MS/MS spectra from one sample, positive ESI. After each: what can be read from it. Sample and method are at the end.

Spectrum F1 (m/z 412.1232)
107.0494(100) = C7H7O+
188.0704(69) = C11H10NO2+
147.0439(56) = C9H7O2+
115.0392(54) = C5H7O3+
206.0810(52) = C11H12NO3+
160.0756(43) = C10H10NO+
189.0392(40) = C7H9O6+
412.1235(35) = C18H22NO10+ (precursor)
70.0658(26) = C4H8N+
149.0834(26) = C9H11NO+•
143.0338(25) = C6H7O4+
83.0133(25) = C4H3O2+
163.0388(22) = C9H7O3+
119.0492(21) = C8H7O+
146.0596(20) = C9H8NO+
178.0862(19) = C10H12NO2+
133.0647(19) = C9H9O+
84.0449(19) = C4H6NO+
161.0443(18) = C6H9O5+
135.0441(15) = C8H7O2+
91.0546(14) = C7H7+
101.0236(14) = C4H5O3+
105.0702(13) = C8H9+
148.0756(12) = C9H10NO+
161.0594(12) = C10H9O2+
224.0911(11) = C11H14NO4+
132.0805(11) = C9H10N+
394.1133(10) = C18H20NO9+ (loss of H2O)
150.0910(10) = C9H12NO+
189.0545(9) = C11H9O3+
70.0431(8)
171.0437(8) = C11H7O2+
115.0538(8) = C9H7+
134.0598(7) = C8H8NO+
162.0554(7) = C9H8NO2+
145.0643(7) = C10H9O+
Interpretation: Tentative composition C18H22NO10+. Estimated probability 0.70. Energy setting: 27.5.

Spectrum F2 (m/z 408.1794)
162.0218(100) = C5H8NO3S+
116.0166(58) = C4H6NOS+
262.1106(54) = C11H20NO4S+
83.0861(47) = C6H11+
159.0837(34) = C8H15OS+
144.0112(33) = C5H6NO2S+
55.0550(28) = C4H7+
84.0449(20) = C4H6NO+
279.1369(16) = C11H23N2O4S+
333.1479(15) = C14H25N2O5S+ (loss of C2H5NO2)
58.9958(13) = C2H3S+
86.9904(11) = C3H3OS+
76.0222(6) = C2H6NS+
129.0658(6) = C5H9N2O2+
130.0496(5) = C5H8NO3+
70.0657(4)
88.0220(4) = C3H6NS+
142.0319(3)
Interpretation: Level 3: related to the [M+H]+ ion of S-hexyl-glutathione, CCCCCCSCC(NC(=O)CCC(N)C(=O)O)C(=O)NCC(=O)O, with +O (+15.9949 Da). Ion C16H30N3O7S+, neutral C16H29N3O7S. The formula is firmer than the structure. Energy setting: 27.5.

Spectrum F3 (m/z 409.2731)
105.0702(100) = C8H9+
221.1534(85) = C14H21O2+
119.0856(59) = C9H11+
95.0495(57) = C6H7O+
93.0703(51) = C7H9+
409.2725(47) = C27H37O3+ (precursor)
147.1167(45) = C11H15+
91.0547(41) = C7H7+
165.0909(39) = C10H13O2+
145.1008(35) = C11H13+
95.0859(35) = C7H11+
81.0705(33) = C6H9+
107.0858(27) = C8H11+
151.0753(26) = C9H11O2+
157.1010(24) = C12H13+
79.0548(24) = C6H7+
175.1116(23) = C12H15O+
67.0550(22) = C5H7+
131.0857(22) = C10H11+
147.0802(21) = C10H11O+
55.0550(21) = C4H7+
121.1013(18) = C9H13+
123.0807(17) = C8H11O+
121.0649(17) = C8H9O+
133.1009(17) = C10H13+
159.1170(16) = C12H15+
143.0859(16) = C11H11+
117.0699(15) = C9H9+
203.1429(15) = C14H19O+
109.0648(15) = C7H9O+
234.1609(14) = C15H22O2+•
183.1166(13) = C14H15+
169.1013(13) = C13H13+
135.0803(13) = C9H11O+
142.0775(13) = C11H10+•
97.0650(11) = C6H9O+
Interpretation: Composition C27H37O3+; not identified further. Estimated probability 0.99. Energy setting: 27.5.

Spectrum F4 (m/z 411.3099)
161.1324(100) = C12H17+
95.0859(99) = C7H11+
81.0705(88) = C6H9+
179.1429(70) = C12H19O+
119.0857(47) = C9H11+
105.0702(42) = C8H9+
67.0549(36) = C5H7+
91.0547(32) = C7H7+
93.0704(29) = C7H9+
133.1013(28) = C10H13+
79.0548(23) = C6H7+
55.0550(23) = C4H7+
69.0705(21) = C5H9+
135.1168(20) = C10H15+
121.1014(17) = C9H13+
97.0652(16) = C6H9O+
137.1321(16) = C10H17+
83.0861(15) = C6H11+
107.0859(14) = C8H11+
197.1533(13) = C12H21O2+
99.0807(9) = C6H11O+
109.1013(9) = C8H13+
97.1016(9) = C7H13+
85.0652(8) = C5H9O+
357.2780(7) = C24H37O2+ (loss of 3 H2O)
71.0497(6) = C4H7O+
57.0343(5) = C3H5O+
83.0497(4) = C5H7O+
111.0806(4) = C7H11O+
127.0756(4) = C7H11O2+
113.0962(4)
131.0850(4)
375.2914(4)
117.0700(4)
123.0804(3)
162.1356(3)
Interpretation: C24H43O5+; most likely C24H42O5 as [M+H]+. No structure assigned. Estimated probability 0.76. Energy setting: 27.5.

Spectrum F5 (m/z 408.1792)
162.0217(100) = C5H8NO3S+
116.0166(56) = C4H6NOS+
262.1103(43) = C11H20NO4S+
83.0860(42) = C6H11+
159.0836(37) = C8H15OS+
144.0111(29) = C5H6NO2S+
55.0550(29) = C4H7+
84.0449(21) = C4H6NO+
279.1367(17) = C11H23N2O4S+
58.9957(16) = C2H3S+
86.9903(10) = C3H3OS+
333.1476(9) = C14H25N2O5S+ (loss of C2H5NO2)
76.0221(7) = C2H6NS+
130.0500(5) = C5H8NO3+
176.1100(5) = C8H18NOS+
142.0320(4)
88.0220(4) = C3H6NS+
408.1783(3) = C16H30N3O7S+ (precursor)
Interpretation: Level 3: related to the [M+H]+ ion of S-hexyl-glutathione, CCCCCCSCC(NC(=O)CCC(N)C(=O)O)C(=O)NCC(=O)O, with +O (+15.9949 Da). So [M+H]+ of C16H29N3O7S. The link is tentative. Energy setting: 27.5.

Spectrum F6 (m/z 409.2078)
159.1127(100) = C7H15N2O2+
72.0815(61) = C4H10N+
120.0809(47) = C8H10N+
223.1075(40) = C11H15N2O3+
187.1076(31) = C8H15N2O3+
166.0862(29) = C9H12NO2+
114.0916(19) = C6H12NO+
60.0452(18) = C2H6NO+
87.0558(16) = C3H7N2O+
177.1021(13) = C10H13N2O+
70.0658(8) = C4H8N+
86.0970(7) = C5H12N+
55.0550(5) = C4H7+
136.0756(5) = C8H10NO+
244.1289(5) = C10H18N3O4+
Interpretation: C19H29N4O6+; most likely C19H28N4O6 as [M+H]+. No structure assigned. Likely class: Polypeptides. Estimated probability 1.00. Energy setting: 27.5.
Candidates for C19H28N4O6 [M+H]+, with the chance of each: CC(C)C(NC(=O)C(N)CO)C(=O)NCC(=O)NC(Cc1ccccc1)C(=O)O (in silico) (21%); something else (79%)

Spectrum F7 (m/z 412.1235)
107.0495(100) = C7H7O+
115.0392(48) = C5H7O3+
147.0439(35) = C9H7O2+
160.0757(32) = C10H10NO+
70.0659(29) = C4H8N+
149.0835(28) = C9H11NO+•
206.0811(26) = C11H12NO3+
188.0706(24) = C11H10NO2+
83.0134(22) = C4H3O2+
133.0648(19) = C9H9O+
189.0395(18) = C7H9O6+
143.0339(17) = C6H7O4+
412.1236(17) = C18H22NO10+ (precursor)
119.0494(17) = C8H7O+
84.0450(15) = C4H6NO+
178.0862(14) = C10H12NO2+
135.0440(13) = C8H7O2+
161.0598(12) = C10H9O2+
101.0237(12) = C4H5O3+
105.0703(12) = C8H9+
163.0389(12) = C9H7O3+
148.0757(11) = C9H10NO+
91.0547(10) = C7H7+
132.0809(10) = C9H10N+
150.0914(10) = C9H12NO+
161.0446(10) = C6H9O5+
134.0599(9) = C8H8NO+
123.0441(7) = C7H7O2+
189.0552(7) = C11H9O3+
164.0705(6) = C9H10NO2+
127.0867(6)
224.0919(6) = C11H14NO4+
146.0598(6) = C9H8NO+
157.0133(5) = C6H5O5+
79.0549(5) = C6H7+
139.0023(5)
Interpretation: Tentative composition C18H22NO10+. Estimated probability 0.70. Energy setting: 27.5.

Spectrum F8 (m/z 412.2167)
70.0658(100)
85.0289(56) = C4H5O2+
73.0291(46) = C3H5O2+
97.0288(30) = C5H5O2+
145.0494(24) = C6H9O4+
84.0813(21)
69.0342(19) = C4H5O+
127.0864(18)
127.0388(17) = C6H7O3+
133.0495(17) = C5H9O4+
115.0391(14) = C5H7O3+
86.0969(14)
129.1022(12)
57.0343(12) = C3H5O+
61.0292(9) = C2H5O2+
72.0814(9)
163.0593(9) = C6H11O5+
71.0498(7) = C4H7O+
120.0809(6)
55.0187(6) = C3H3O+
71.0692(5)
81.0340(4) = C5H5O+
84.0449(4)
259.0815(4)
136.0758(4)
55.0550(3)
91.0395(3)
241.0704(3)
109.0287(3)
110.0716(3)
112.0868(3)
Interpretation: Composition C17H34NO10+; not identified further. Likely class: Fatty Acyls. Estimated probability 1.00. Energy setting: 27.5.

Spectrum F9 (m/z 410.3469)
57.0707(100) = C4H9+
85.1017(94) = C6H13+
71.0862(92) = C5H11+
89.0602(47)
177.1119(21)
195.1224(21) = C8H19O5+
133.0859(20)
59.0499(19) = C3H7O+
105.0701(19) = C8H9+
199.2056(14) = C13H27O+
119.0855(12) = C9H11+
95.0496(11) = C6H7O+
221.1534(10) = C14H21O2+
141.1637(9) = C10H21+
93.0701(9) = C7H9+
393.3202(9) = C21H45O6+ (loss of NH3)
81.0704(8) = C6H9+
55.0549(8) = C4H7+
99.1170(8) = C7H15+
95.0858(8) = C7H11+
106.0735(6)
165.0905(6) = C10H13O2+
67.0548(6) = C5H7+
120.0890(6)
147.1169(6) = C11H15+
91.0546(6) = C7H7+
145.1006(6) = C11H13+
69.0704(5) = C5H9+
103.0754(5) = C5H11O2+
222.1575(5)
157.1007(5) = C12H13+
172.9528(4)
79.0548(4) = C6H7+
107.0856(4) = C8H11+
146.1044(4)
133.1013(4)
Interpretation: C21H48NO6+; most likely C21H44O6 as [M+NH4]+. No structure assigned. Likely class: Organooxygen compounds. Estimated probability 0.96. Energy setting: 27.5.

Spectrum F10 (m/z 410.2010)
127.0389(100) = C6H7O3+
103.0392(100) = C4H7O3+
145.0493(83) = C6H9O4+
85.0289(77) = C4H5O2+
163.0600(69) = C6H11O5+
70.0658(66)
99.0444(48) = C5H7O2+
72.0814(34)
84.0812(31)
86.0970(30)
97.0287(27) = C5H5O2+
120.0809(23)
129.1021(18)
109.0287(17) = C6H5O2+
307.1011(17)
69.0705(16) = C5H9+
81.0339(14) = C5H5O+
69.0343(14) = C4H5O+
271.0809(11)
84.0448(10)
110.0714(10)
71.0499(9) = C4H7O+
187.0599(7) = C8H11O5+
289.0908(7)
205.0695(7)
177.0910(5) = C11H13O2+
55.0550(5) = C4H7+
53.0394(5) = C4H5+
87.1000(4)
127.0865(4)
102.0551(4)
73.0289(4)
105.0701(4)
126.1277(4)
115.0395(3)
116.0707(3)
Interpretation: Composition C17H32NO10+; not identified further. Estimated probability 1.00. Energy setting: 27.5.

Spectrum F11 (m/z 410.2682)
318.2057(100) = C19H28NO3+ (loss of C7H8)
410.2685(46) = C26H36NO3+ (precursor)
105.0701(30) = C8H9+
119.0855(24) = C9H11+
114.0552(20) = C5H8NO2+
131.0854(20) = C10H11+
91.0547(19) = C7H7+
133.1009(18) = C10H13+
173.1322(17) = C13H17+
140.0705(16) = C7H10NO2+
145.1009(15) = C11H13+
93.0702(14) = C7H9+
143.0853(14) = C11H11+
81.0704(13) = C6H9+
157.1008(13) = C12H13+
107.0857(13) = C8H11+
95.0860(12) = C7H11+
117.0699(11) = C9H9+
67.0548(10) = C5H7+
86.0605(10) = C4H8NO+
94.0653(9) = C6H8N+
79.0549(9) = C6H7+
132.0806(9) = C9H10N+
180.1024(9) = C10H14NO2+
56.0503(8) = C3H6N+
80.0499(8) = C5H6N+
134.0962(8) = C9H12N+
70.0658(8) = C4H8N+
199.1473(8)
169.1005(8) = C13H13+
246.1844(8)
82.0656(8) = C5H8N+
108.0809(8) = C7H10N+
154.0867(8) = C8H12NO2+
106.0654(7) = C7H8N+
121.1012(7) = C9H13+
Interpretation: Tentative composition C26H36NO3+. Estimated probability 0.58. Energy setting: 27.5.

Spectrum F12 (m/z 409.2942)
81.0705(100) = C6H9+
95.0860(67) = C7H11+
93.0703(51) = C7H9+
67.0550(50) = C5H7+
161.1327(47) = C12H17+
105.0701(44) = C8H9+
79.0549(39) = C6H7+
119.0857(37) = C9H11+
91.0549(28) = C7H7+
133.1009(24) = C10H13+
107.0856(24) = C8H11+
195.1379(23) = C12H19O2+
121.1014(22) = C9H13+
69.0705(20) = C5H9+
135.1166(19) = C10H15+
179.1426(19) = C12H19O+
149.1323(18) = C11H17+
55.0549(15) = C4H7+
177.1270(15) = C12H17O+
95.0495(13) = C6H7O+
123.0803(13) = C8H11O+
131.0854(12) = C10H11+
83.0860(12) = C6H11+
97.1013(11) = C7H13+
109.1016(11) = C8H13+
97.0647(10) = C6H9O+
213.1484(8) = C12H21O3+
83.0500(7) = C5H7O+
111.0803(7) = C7H11O+
137.0960(7) = C9H13O+
137.1323(7) = C10H17+
147.1169(7) = C11H15+
159.1165(6) = C12H15+
151.0751(6) = C9H11O2+
109.0648(5) = C7H9O+
258.0385(5)
Interpretation: Composition C24H41O5+; not identified further. Estimated probability 0.99. Energy setting: 27.5.

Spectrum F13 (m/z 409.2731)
105.0701(100) = C8H9+
221.1532(66) = C14H21O2+
119.0856(65) = C9H11+
95.0495(54) = C6H7O+
147.1166(44) = C11H15+
409.2734(39) = C27H37O3+ (precursor)
93.0703(38) = C7H9+
145.1011(37) = C11H13+
165.0908(32) = C10H13O2+
81.0704(31) = C6H9+
91.0546(31) = C7H7+
175.1117(27) = C12H15O+
95.0859(27) = C7H11+
107.0857(24) = C8H11+
79.0548(20) = C6H7+
131.0855(20) = C10H11+
203.1427(19) = C14H19O+
123.0805(19) = C8H11O+
151.0751(19) = C9H11O2+
234.1614(19) = C15H22O2+•
147.0802(19) = C10H11O+
55.0550(18) = C4H7+
157.1010(18) = C12H13+
121.0650(17) = C8H9O+
133.1011(17) = C10H13+
67.0548(15) = C5H7+
135.0802(14) = C9H11O+
117.0699(13) = C9H9+
142.0774(13) = C11H10+•
121.1015(12) = C9H13+
143.0854(12) = C11H11+
149.0957(11) = C10H13O+
109.0649(11) = C7H9O+
159.1167(11) = C12H15+
169.1010(11) = C13H13+
183.1165(11) = C14H15+
Interpretation: Composition C27H37O3+; not identified further. Likely class: Prenol lipids. Estimated probability 0.99. Energy setting: 27.5.

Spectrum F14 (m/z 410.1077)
134.0599(100)
204.0654(64) = C11H10NO3+
162.0548(61) = C9H8NO2+
70.0658(29)
120.0808(16)
107.0495(13) = C7H7O+
176.0705(11) = C10H10NO2+
186.0548(10) = C11H8NO2+
106.0655(9)
86.0971(8)
115.0391(8) = C5H7O3+
133.0648(8) = C9H9O+
149.0597(8) = C9H9O2+
131.0489(8) = C9H7O+
217.1338(7)
187.0581(7)
189.0389(7) = C7H9O6+
72.0814(5)
83.0132(5) = C4H3O2+
148.0756(5)
158.0601(5) = C10H8NO+
84.0812(5)
147.0440(5) = C9H7O2+
136.0755(5)
410.1067(4) = C18H20NO10+ (precursor)
159.0441(4) = C10H7O2+
187.0389(4)
105.0701(4)
163.0392(4)
222.0762(4)
159.0636(4)
129.1025(3)
Interpretation: Formula only (level 4): ion C18H20NO10+; adduct uncertain. Energy setting: 27.5.

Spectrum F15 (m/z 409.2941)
81.0704(100) = C6H9+
67.0549(74) = C5H7+
93.0703(72) = C7H9+
91.0546(62) = C7H7+
79.0548(60) = C6H7+
95.0859(55) = C7H11+
105.0701(52) = C8H9+
119.0855(51) = C9H11+
391.2838(50) = C24H39O4+ (loss of H2O)
355.2626(47) = C24H35O2+ (loss of 3 H2O)
373.2733(46) = C24H37O3+ (loss of 2 H2O)
107.0857(45) = C8H11+
121.1012(40) = C9H13+
147.1167(35) = C11H15+
131.0854(34) = C10H11+
133.1009(27) = C10H13+
69.0705(26) = C5H9+
55.0550(25) = C4H7+
145.1010(23) = C11H13+
337.2519(20) = C24H33O+ (loss of H8O4)
135.1171(19) = C10H15+
109.1014(19) = C8H13+
117.0702(17) = C9H9+
159.1168(15) = C12H15+
83.0859(14) = C6H11+
129.0697(14) = C10H9+
95.0494(12) = C6H7O+
171.1165(12) = C13H15+
143.0853(12) = C11H11+
199.1476(11) = C15H19+
157.1010(10) = C12H13+
149.1322(9) = C11H17+
195.1373(9) = C12H19O2+
249.1847(9) = C16H25O2+
97.0651(9) = C6H9O+
221.1534(8) = C14H21O2+
Interpretation: Composition C24H41O5+; not identified further. Estimated probability 0.99. Energy setting: 27.5.

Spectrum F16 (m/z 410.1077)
134.0600(100)
204.0654(69) = C11H10NO3+
162.0549(20) = C9H8NO2+
107.0494(16) = C7H7O+
176.0705(16) = C10H10NO2+
115.0393(9) = C5H7O3+
133.0647(9) = C9H9O+
149.0597(8) = C9H9O2+
410.1063(8) = C18H20NO10+ (precursor)
189.0392(8) = C7H9O6+
106.0656(7)
70.0658(7)
148.0755(7)
222.0759(7) = C11H12NO4+
186.0549(6) = C11H8NO2+
83.0134(5) = C4H3O2+
120.0808(5)
131.0491(5) = C9H7O+
84.0813(4)
101.0236(4)
135.0439(4)
72.0814(3)
187.0583(3)
Interpretation: Level 4: C18H20NO10+. Energy setting: 27.5.

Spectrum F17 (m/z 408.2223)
229.1431(100) = C12H21O4+
147.1166(69) = C11H15+
165.1273(48) = C11H17O+
81.0704(43) = C6H9+
123.1168(26) = C9H15+
105.0701(22) = C8H9+
121.1013(18) = C9H13+
183.1378(16) = C11H19O2+
119.0856(16) = C9H11+
85.0289(16) = C4H5O2+
67.0549(11) = C5H7+
91.0546(10) = C7H7+
211.1326(9) = C12H19O3+
95.0860(9) = C7H11+
107.0858(9) = C8H11+
69.0706(8) = C5H9+
97.0288(7) = C5H5O2+
79.0548(7) = C6H7+
193.1221(7) = C12H17O2+
83.0861(7) = C6H11+
70.0658(6)
93.0702(6) = C7H9+
69.0343(5) = C4H5O+
180.0866(4) = C6H14NO5+
55.0550(4) = C4H7+
109.0650(4) = C7H9O+
97.0652(4)
145.0493(4)
71.0497(3)
230.1466(3)
Interpretation: Composition C18H34NO9+; not identified further. Estimated probability 0.99. Energy setting: 27.5.

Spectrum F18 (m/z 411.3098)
95.0859(100) = C7H11+
81.0704(97) = C6H9+
161.1323(96) = C12H17+
179.1428(63) = C12H19O+
119.0856(55) = C9H11+
67.0549(42) = C5H7+
105.0701(35) = C8H9+
93.0702(32) = C7H9+
133.1011(32) = C10H13+
91.0547(31) = C7H7+
69.0706(28) = C5H9+
79.0547(26) = C6H7+
55.0550(25) = C4H7+
135.1166(18) = C10H15+
97.0652(18) = C6H9O+
107.0858(17) = C8H11+
121.1014(17) = C9H13+
137.1324(16) = C10H17+
83.0861(16) = C6H11+
197.1534(12) = C12H21O2+
70.0413(11)
99.0808(10) = C6H11O+
109.1013(10) = C8H13+
70.0657(9)
85.0651(8) = C5H9O+
97.1014(7) = C7H13+
111.0804(7) = C7H11O+
83.0495(7) = C5H7O+
375.2896(7) = C24H39O3+ (loss of 2 H2O)
95.0494(6) = C6H7O+
57.0341(5) = C3H5O+
123.0805(5) = C8H11O+
357.2787(5) = C24H37O2+ (loss of 3 H2O)
71.0497(4) = C4H7O+
137.0958(4)
131.0855(4)
Interpretation: C24H43O5+; most likely C24H42O5 as [M+H]+. No structure assigned. Estimated probability 0.76. Energy setting: 27.5.

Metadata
Species named by the depositors: Polygonatum cyrtonema
Acquired on: Q Exactive
Study: Reference metabolome of Polygonatum cyrtonema, several tissues, redundant spectra removed
